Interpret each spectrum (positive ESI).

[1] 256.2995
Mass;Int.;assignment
144.1745;124;C9H22N+
145.1781;14;
186.2216;6;C12H28N+
256.2994;1000;C17H38N+ precursor
Ion formula C17H38N+; adduct and structure open. Confidence 1.00. RT = 7.4 min

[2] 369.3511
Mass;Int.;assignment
81.0705;306;C6H9+
83.0861;175;C6H11+
93.0703;109;C7H9+
95.0859;453;C7H11+
97.1017;175;C7H13+
105.0702;131;C8H9+
107.0859;149;C8H11+
109.1014;462;C8H13+
119.0856;159;C9H11+
121.1014;179;
123.1169;193;C9H15+
133.1011;140;
135.1168;434;C10H15+
147.1167;705;C11H15+
149.1324;205;C11H17+
161.1323;540;C12H17+
175.1479;217;C13H19+
189.1637;131;C14H21+
203.1794;107;C15H23+
215.1794;153;C16H23+
243.2105;126;C18H27+
369.3512;1000;C27H45+ precursor
Ion formula C27H45+; adduct and structure open. Likely class: Steroids and steroid derivatives. Confidence 1.00. RT = 7.4 min

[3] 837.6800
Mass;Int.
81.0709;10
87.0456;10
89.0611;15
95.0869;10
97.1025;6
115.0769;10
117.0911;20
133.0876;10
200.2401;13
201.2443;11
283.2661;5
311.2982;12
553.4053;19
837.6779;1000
Unknown. RT = 7.5 min

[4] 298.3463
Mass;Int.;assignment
85.1018;5;
102.1280;18;C6H16N+
184.2059;6;
186.2214;211;C12H28N+
187.2247;32;
214.2523;7;
298.3463;1000;C20H44N+ precursor
Ion formula C20H44N+; adduct and structure open. Confidence 0.97. RT = 7.5 min

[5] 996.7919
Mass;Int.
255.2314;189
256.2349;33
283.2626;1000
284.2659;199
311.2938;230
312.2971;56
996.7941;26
Unassigned. RT = 7.5 min

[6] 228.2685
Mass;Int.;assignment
116.1435;216;C7H18N+
117.1469;18;
144.1744;7;
186.2212;5;
228.2683;1000;C15H34N+ precursor
Ion formula C15H34N+; adduct and structure open. Confidence 1.00. RT = 7.5 min

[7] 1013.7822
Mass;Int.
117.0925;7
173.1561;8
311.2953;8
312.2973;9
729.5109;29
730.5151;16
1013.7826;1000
Not annotated. RT = 7.5 min

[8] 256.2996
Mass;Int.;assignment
144.1746;137;C9H22N+
145.1780;16;
186.2217;8;C12H28N+
256.2996;1000;C17H38N+ precursor
Ion formula C17H38N+; adduct and structure open. Confidence 1.00. RT = 7.5 min

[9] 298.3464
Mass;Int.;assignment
85.1017;6;
102.1281;17;C6H16N+
184.2053;6;
186.2216;202;C12H28N+
187.2247;30;
214.2529;6;
298.3466;1000;C20H44N+ precursor
Ion formula C20H44N+; adduct and structure open. Confidence 0.97. RT = 7.6 min

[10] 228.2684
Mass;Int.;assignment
116.1436;226;C7H18N+
117.1469;17;
144.1745;7;
147.0663;6;
188.1063;7;
228.2684;1000;C15H34N+ precursor
Ion formula C15H34N+; adduct and structure open. Confidence 1.00. RT = 7.6 min

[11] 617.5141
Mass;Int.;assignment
79.0548;136;C6H7+
81.0704;471;C6H9+
83.0861;219;C6H11+
93.0703;265;C7H9+
95.0860;541;C7H11+
97.1027;173;
107.0859;201;C8H11+
109.1015;315;C8H13+
119.0857;122;C9H11+
121.1014;278;
123.1169;111;C9H15+
133.1029;123;
135.1168;249;C10H15+
145.1015;116;C11H13+
147.1187;111;
149.1325;144;C11H17+
261.2215;201;C18H29O+
335.2578;130;C21H35O3+
339.2893;244;C21H39O3+
599.5033;232;C39H67O4+
600.5056;147;
617.5135;1000;C39H69O5+ precursor
Best ion formula, uncertain: C39H69O5+. Confidence 0.70. RT = 7.6 min

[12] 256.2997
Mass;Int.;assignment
144.1746;118;C9H22N+
145.1782;12;
186.2217;6;C12H28N+
256.2995;1000;C17H38N+ precursor
Ion formula C17H38N+; adduct and structure open. Likely class: Organonitrogen compounds. Confidence 1.00. RT = 7.6 min

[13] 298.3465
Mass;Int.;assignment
85.1017;5;
102.1280;18;C6H16N+
184.2054;6;
186.2215;198;C12H28N+
187.2248;32;
214.2525;7;
298.3463;1000;C20H44N+ precursor
Ion formula C20H44N+; adduct and structure open. Confidence 0.97. RT = 7.7 min

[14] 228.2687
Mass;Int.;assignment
116.1435;229;C7H18N+
117.1469;19;
144.1746;5;
186.2216;6;
211.1256;7;
228.2683;1000;C15H34N+ precursor
Ion formula C15H34N+; adduct and structure open. Confidence 1.00. RT = 7.7 min

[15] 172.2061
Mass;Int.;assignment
83.0861;50;C6H11+
88.1125;49;C5H14N+
116.1436;41;C7H18N+
128.1434;275;C8H18N+
129.0908;7;
130.0611;68;
130.1590;35;C8H20N+
131.1625;16;
146.0963;19;
172.2058;1000;C11H26N+ precursor
Likely formula C11H25N ([M+H]+, ion C11H26N+). Likely class: Organonitrogen compounds. Confidence 0.92. RT = 7.7 min

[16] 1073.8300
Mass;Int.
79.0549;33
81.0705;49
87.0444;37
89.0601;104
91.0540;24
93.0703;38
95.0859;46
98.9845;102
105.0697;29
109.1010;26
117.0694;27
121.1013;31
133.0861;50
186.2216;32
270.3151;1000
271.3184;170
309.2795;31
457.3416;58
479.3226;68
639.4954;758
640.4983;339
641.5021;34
Not annotated. RT = 7.7 min

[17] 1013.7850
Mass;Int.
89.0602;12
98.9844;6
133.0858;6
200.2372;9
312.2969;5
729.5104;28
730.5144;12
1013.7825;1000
Unknown. RT = 7.7 min

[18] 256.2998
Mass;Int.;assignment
144.1746;134;C9H22N+
145.1780;15;
186.2215;7;C12H28N+
200.2370;12;C13H30N+
256.2995;1000;C17H38N+ precursor
Ion formula C17H38N+; adduct and structure open. Confidence 1.00. RT = 7.7 min

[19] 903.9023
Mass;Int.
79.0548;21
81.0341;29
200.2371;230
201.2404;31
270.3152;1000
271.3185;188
No confident match or formula. RT = 7.7 min

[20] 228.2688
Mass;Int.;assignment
116.1436;215;C7H18N+
116.9519;5;
117.1469;19;
119.9753;6;
144.1744;6;
148.0867;23;
163.9649;12;
189.1132;17;
212.1636;6;
213.1136;8;
228.2684;1000;C15H34N+ precursor
Ion formula C15H34N+; adduct and structure open. Likely class: Organonitrogen compounds. Confidence 1.00. RT = 7.8 min

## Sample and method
Species: Homo sapiens
MS platform: Q Exactive
Preparation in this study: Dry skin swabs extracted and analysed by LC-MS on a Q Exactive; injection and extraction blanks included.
Clinical group: post rupture
Time: 12 days since placement
Material: skin swab, left hip (dry swab)
Study: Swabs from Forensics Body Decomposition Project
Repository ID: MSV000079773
